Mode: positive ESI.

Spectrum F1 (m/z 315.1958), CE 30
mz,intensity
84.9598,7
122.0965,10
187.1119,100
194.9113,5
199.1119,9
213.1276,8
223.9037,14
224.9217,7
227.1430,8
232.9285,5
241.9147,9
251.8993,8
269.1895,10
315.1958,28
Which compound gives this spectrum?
C20H27O3+; most likely C20H26O3 as [M+H]+. No structure assigned.
Assigned peaks: 315.1958 precursor; 269.1895 C19H25O+; 227.1430 C16H19O+; 213.1276 C15H17O+; 199.1119 C14H15O+; 187.1119 C13H15O+
Structure candidates for C20H26O3 [M+H]+, most likely first: CC(C)c1ccc2c(c1)C(=O)CC1C(C)(C(=O)O)CCCC21C: 0.34; CC(C)c1ccc2c(c1)C(=O)CC1C(C)(OC=O)CCCC21C: 0.04; other: 0.62

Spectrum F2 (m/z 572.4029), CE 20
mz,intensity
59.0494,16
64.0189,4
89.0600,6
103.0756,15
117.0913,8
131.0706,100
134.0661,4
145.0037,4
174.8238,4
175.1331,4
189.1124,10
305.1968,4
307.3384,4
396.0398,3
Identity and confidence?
C27H58NO11+; most likely C27H54O11 as [M+NH4]+. No structure assigned. Likely class: Organooxygen compounds.
Assigned peaks: 305.1968 C15H29O6+; 189.1124 C9H17O4+; 131.0706 C6H11O3+; 117.0913 C6H13O2+; 103.0756 C5H11O2+; 89.0600 C4H9O2+; 59.0494 C3H7O+
Structure candidates for C27H54O11 [M+NH4]+, most likely first: CC(O)COC(C)COC(C)COC(C)COC(C)COC(C)COC(C)COC(C)COC(C)C(=O)O (in silico): 0.21; CC(O)COC(C)COC(C)COC(C)C(=O)OC(C)COC(C)COC(C)COC(C)COC(C)CO: 0.06; CC(O)COC(C)COC(C)COC(C)COC(C)COC(C)COC(C)COC(C)COCCC(=O)O: 0.04; other: 0.69

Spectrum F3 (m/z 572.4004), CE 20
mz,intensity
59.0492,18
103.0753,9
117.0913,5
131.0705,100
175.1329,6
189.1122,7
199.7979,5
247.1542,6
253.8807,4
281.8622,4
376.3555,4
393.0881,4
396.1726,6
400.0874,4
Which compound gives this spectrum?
C27H58NO11+; most likely C27H54O11 as [M+NH4]+. No structure assigned.
Assigned peaks: 247.1542 C12H23O5+; 189.1122 C9H17O4+; 175.1329 C9H19O3+; 131.0705 C6H11O3+; 117.0913 C6H13O2+; 103.0753 C5H11O2+; 59.0492 C3H7O+
Structure candidates for C27H54O11 [M+NH4]+, most likely first: CC(O)COC(C)COC(C)COC(C)COC(C)COC(C)COC(C)COC(C)COC(C)C(=O)O (in silico): 0.10; CC(O)COC(C)COC(C)COC(C)C(=O)OC(C)COC(C)COC(C)COC(C)COC(C)CO: 0.08; CC(O)COC(C)COC(C)COC(C)COC(C)COC(C)COC(C)COC(C)COCCC(=O)O: 0.07; other: 0.75

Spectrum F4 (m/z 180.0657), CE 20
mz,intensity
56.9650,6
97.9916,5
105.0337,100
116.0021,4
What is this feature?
Ion formula C9H10NO3+; adduct and structure open. Likely class: Benzene and substituted derivatives.
Assigned peaks: 105.0337 C7H5O+

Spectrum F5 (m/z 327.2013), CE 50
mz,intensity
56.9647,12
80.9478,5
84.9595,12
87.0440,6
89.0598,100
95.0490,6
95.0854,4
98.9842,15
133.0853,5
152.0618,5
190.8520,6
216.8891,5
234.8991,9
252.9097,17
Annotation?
Best structure, with high confidence: heptaethylene glycol, OCCOCCOCCOCCOCCOCCOCCO (C14H30O8, [M+H]+).
Assigned peaks: 133.0853 C6H13O3+ (*CCOCCOCCO); 95.0854 C7H11+; 95.0490 C6H7O+; 89.0598 C4H9O2+ (*CCOCCO); 87.0440 C4H7O2+
Structure candidates for C14H30O8 [M+H]+, most likely first: heptaethylene glycol, OCCOCCOCCOCCOCCOCCOCCO: 0.94; other: 0.06

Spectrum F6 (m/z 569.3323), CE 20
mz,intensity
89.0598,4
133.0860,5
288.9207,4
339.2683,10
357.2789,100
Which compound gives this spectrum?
C30H49O10+; most likely C30H48O10 as [M+H]+. No structure assigned.
Assigned peaks: 357.2789 C24H37O2+; 339.2683 C24H35O+; 133.0860 C6H13O3+; 89.0598 C4H9O2+
Structure candidates for C30H48O10 [M+H]+, most likely first: chenodeoxycholoyl-24-O-(beta-glucuronate), CC(CCC(=O)OC1OC(C(=O)O)C(O)C(O)C1O)C1CCC2C3C(O)CC4CC(O)CCC4(C)C3CCC12C: 0.15; CC(CCC(=O)O)C1CCC2C3C(O)CC4CC(OC5OC(C(=O)O)C(O)C(O)C5O)CCC4(C)C3CCC12C: 0.10; hyodeoxycholate 6-O-(beta-glucuronate), CC(CCC(=O)O)C1CCC2C3CC(OC4OC(C(=O)O)C(O)C(O)C4O)C4CC(O)CCC4(C)C3CCC12C: 0.09; deoxycholoyl-24-O-(beta-glucuronate), CC(CCC(=O)OC1OC(C(=O)O)C(O)C(O)C1O)C1CCC2C3CCC4CC(O)CCC4(C)C3CC(O)C12C: 0.05; deoxycholic acid 3-glucuronide, CC(CCC(=O)O)C1CCC2C3CCC4CC(OC5OC(C(=O)O)C(O)C(O)C5O)CCC4(C)C3CC(O)C12C: 0.05; other: 0.56

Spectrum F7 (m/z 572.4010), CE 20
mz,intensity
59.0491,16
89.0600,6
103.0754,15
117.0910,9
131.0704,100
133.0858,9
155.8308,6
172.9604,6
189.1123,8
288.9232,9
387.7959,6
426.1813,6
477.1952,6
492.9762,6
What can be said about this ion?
C27H58NO11+; most likely C27H54O11 as [M+NH4]+. No structure assigned.
Assigned peaks: 189.1123 C9H17O4+; 133.0858 C6H13O3+; 131.0704 C6H11O3+; 117.0910 C6H13O2+; 103.0754 C5H11O2+; 89.0600 C4H9O2+; 59.0491 C3H7O+
Structure candidates for C27H54O11 [M+NH4]+, most likely first: CC(O)COC(C)COC(C)COC(C)COC(C)COC(C)COC(C)COC(C)COC(C)C(=O)O (in silico): 0.10; CC(O)COC(C)COC(C)COC(C)C(=O)OC(C)COC(C)COC(C)COC(C)COC(C)CO: 0.08; CC(O)COC(C)COC(C)COC(C)COC(C)COC(C)COC(C)COC(C)COCCC(=O)O: 0.07; other: 0.75

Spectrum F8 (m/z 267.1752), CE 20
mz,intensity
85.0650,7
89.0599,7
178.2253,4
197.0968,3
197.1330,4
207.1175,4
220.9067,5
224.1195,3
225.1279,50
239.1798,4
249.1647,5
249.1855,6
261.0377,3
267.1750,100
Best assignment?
Ion formula C19H23O+; adduct and structure open. May be an in-source fragment.
Assigned peaks: 267.1750 precursor; 249.1647 C19H21+; 239.1798 C18H23+; 225.1279 C16H17O+; 207.1175 C16H15+; 197.1330 C15H17+; 197.0968 C14H13O+; 85.0650 C5H9O+

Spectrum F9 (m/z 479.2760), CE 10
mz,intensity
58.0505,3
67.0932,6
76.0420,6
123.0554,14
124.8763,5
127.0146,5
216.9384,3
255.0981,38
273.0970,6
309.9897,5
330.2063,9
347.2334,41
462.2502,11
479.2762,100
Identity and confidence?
Ion formula C25H39N2O7+; adduct and structure open.
Assigned peaks: 479.2762 precursor; 462.2502 C25H36NO7+; 347.2334 C20H31N2O3+; 330.2063 C20H28NO3+; 273.0970 C12H17O7+; 255.0981 C11H15N2O5+; 127.0146 C4H3N2O3+; 123.0554 C6H7N2O+

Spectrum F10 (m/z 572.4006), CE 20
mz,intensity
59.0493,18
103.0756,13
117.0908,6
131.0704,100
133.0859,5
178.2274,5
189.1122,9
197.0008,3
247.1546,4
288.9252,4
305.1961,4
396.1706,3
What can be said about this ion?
C27H58NO11+; most likely C27H54O11 as [M+NH4]+. No structure assigned.
Assigned peaks: 247.1546 C12H23O5+; 189.1122 C9H17O4+; 133.0859 C6H13O3+; 131.0704 C6H11O3+; 117.0908 C6H13O2+; 103.0756 C5H11O2+; 59.0493 C3H7O+
Structure candidates for C27H54O11 [M+NH4]+, most likely first: CC(O)COC(C)COC(C)COC(C)COC(C)COC(C)COC(C)COC(C)COC(C)C(=O)O (in silico): 0.21; CC(O)COC(C)COC(C)COC(C)C(=O)OC(C)COC(C)COC(C)COC(C)COC(C)CO: 0.06; CC(O)COC(C)COC(C)COC(C)COC(C)COC(C)COC(C)COC(C)COCCC(=O)O: 0.04; other: 0.69

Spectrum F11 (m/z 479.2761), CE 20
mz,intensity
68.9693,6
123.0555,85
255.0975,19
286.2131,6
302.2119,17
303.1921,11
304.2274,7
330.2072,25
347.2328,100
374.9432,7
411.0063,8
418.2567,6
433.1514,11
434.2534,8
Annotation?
Ion formula C25H39N2O7+; adduct and structure open.
Assigned peaks: 434.2534 C24H36NO6+; 347.2328 C20H31N2O3+; 330.2072 C20H28NO3+; 304.2274 C19H30NO2+; 303.1921 C14H27N2O5+; 302.2119 C19H28NO2+; 255.0975 C11H15N2O5+; 123.0555 C6H7N2O+

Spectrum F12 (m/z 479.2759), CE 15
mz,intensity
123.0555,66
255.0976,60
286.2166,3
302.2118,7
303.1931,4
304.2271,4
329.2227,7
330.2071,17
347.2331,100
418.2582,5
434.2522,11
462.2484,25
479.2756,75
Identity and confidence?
Ion formula C25H39N2O7+; adduct and structure open.
Assigned peaks: 479.2756 precursor; 462.2484 C25H36NO7+; 418.2582 C24H36NO5+; 347.2331 C20H31N2O3+; 330.2071 C20H28NO3+; 329.2227 C20H29N2O2+; 304.2271 C19H30NO2+; 302.2118 C19H28NO2+; 255.0976 C11H15N2O5+; 123.0555 C6H7N2O+

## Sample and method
Species named by the depositors: Homo sapiens
Project: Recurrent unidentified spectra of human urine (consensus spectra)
